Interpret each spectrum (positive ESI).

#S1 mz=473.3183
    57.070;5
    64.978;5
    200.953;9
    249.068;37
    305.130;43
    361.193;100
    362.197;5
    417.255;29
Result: Fragments: 361.193 C21H30O3P+, 305.130 C17H22O3P+. C29H46O3P+; most likely C29H45O3P as [M+H]+. No structure assigned. Class: Benzene and substituted derivatives. It comes off at 8.9 min.
Chance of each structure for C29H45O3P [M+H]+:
CC(C)(C)c1ccc(OP(C)(=O)Oc2ccc(C(C)(C)C)cc2C(C)(C)C)c(C(C)(C)C)c1, p=0.25
bis(2,4-ditert-butylphenyl) methyl phosphite, COP(Oc1ccc(C(C)(C)C)cc1C(C)(C)C)Oc1ccc(C(C)(C)C)cc1C(C)(C)C, p=0.14
Cc1cc(C(C)(C)C)c(OP(O)Oc2ccc(C(C)(C)C)cc2C(C)(C)C)c(C(C)(C)C)c1, p=0.11
other, p=0.50

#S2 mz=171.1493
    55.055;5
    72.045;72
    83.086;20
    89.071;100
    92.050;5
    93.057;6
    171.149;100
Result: C9H19N2O+; most likely C9H18N2O as [M+H]+. No structure assigned. It comes off at 8.9 min.
Chance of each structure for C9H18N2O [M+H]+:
3-Cyclohexyl-1,1-dimethylurea, CN(C)C(=O)NC1CCCCC1, p=0.28
other, p=0.72

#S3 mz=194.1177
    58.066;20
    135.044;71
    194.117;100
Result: C11H16NO2+; most likely C11H15NO2 as [M+H]+. No structure assigned. It comes off at 9.2 min.
Chance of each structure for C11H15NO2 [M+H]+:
1,3-Benzodioxolylbutanamine, CCC(N)Cc1ccc2c(c1)OCO2, p=0.13
3-[[ethyl(methyl)amino]methyl]benzoic acid, CCN(C)Cc1cccc(C(=O)O)c1, p=0.05
CNC(C)Cc1cccc(C(=O)O)c1 (in silico), p=0.04
other, p=0.78

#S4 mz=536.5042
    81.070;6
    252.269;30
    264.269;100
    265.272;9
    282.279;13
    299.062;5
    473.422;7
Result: Assigned ions: 282.279 C18H36NO+, 264.269 C18H34N+, 252.269 C17H34N+, 81.070 C6H9+. ceramide; Cer 18:1;O2/16:1; C34H65NO3; [M+H]+. Double-bond positions are not determined. It comes off at 9.9 min.

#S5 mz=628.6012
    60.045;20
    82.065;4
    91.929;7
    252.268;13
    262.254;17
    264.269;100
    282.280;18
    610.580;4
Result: Lipid: Cer 18:1;O2/24:2 (C42H79NO3, [M+H-H2O]+). It comes off at 11.7 min.

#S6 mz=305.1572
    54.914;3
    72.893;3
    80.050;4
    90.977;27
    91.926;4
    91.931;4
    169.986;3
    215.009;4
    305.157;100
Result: Unknown. It comes off at 11.8 min.

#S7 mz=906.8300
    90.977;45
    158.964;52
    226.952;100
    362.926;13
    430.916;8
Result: Unassigned. It comes off at 11.8 min.

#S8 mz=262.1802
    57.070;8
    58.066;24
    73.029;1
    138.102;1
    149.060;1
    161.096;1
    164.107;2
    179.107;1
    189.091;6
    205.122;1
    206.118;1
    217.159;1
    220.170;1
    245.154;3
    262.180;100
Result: Composition C16H24NO2+; not identified further. It comes off at 11.8 min.

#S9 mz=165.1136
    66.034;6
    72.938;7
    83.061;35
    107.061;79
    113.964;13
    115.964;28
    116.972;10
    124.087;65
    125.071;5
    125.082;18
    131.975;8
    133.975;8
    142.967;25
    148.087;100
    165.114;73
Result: Composition C8H13N4+; not identified further. It comes off at 11.8 min.

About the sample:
Sample origin: Mus musculus
Acquired on: Q Exactive
Study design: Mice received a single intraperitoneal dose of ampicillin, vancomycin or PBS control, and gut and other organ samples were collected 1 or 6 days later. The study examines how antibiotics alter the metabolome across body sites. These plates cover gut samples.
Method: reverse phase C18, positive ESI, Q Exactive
Material: colon
Extract: methanol-water (1:1)
Data set: ABX 3D Mouse Plates 1-16
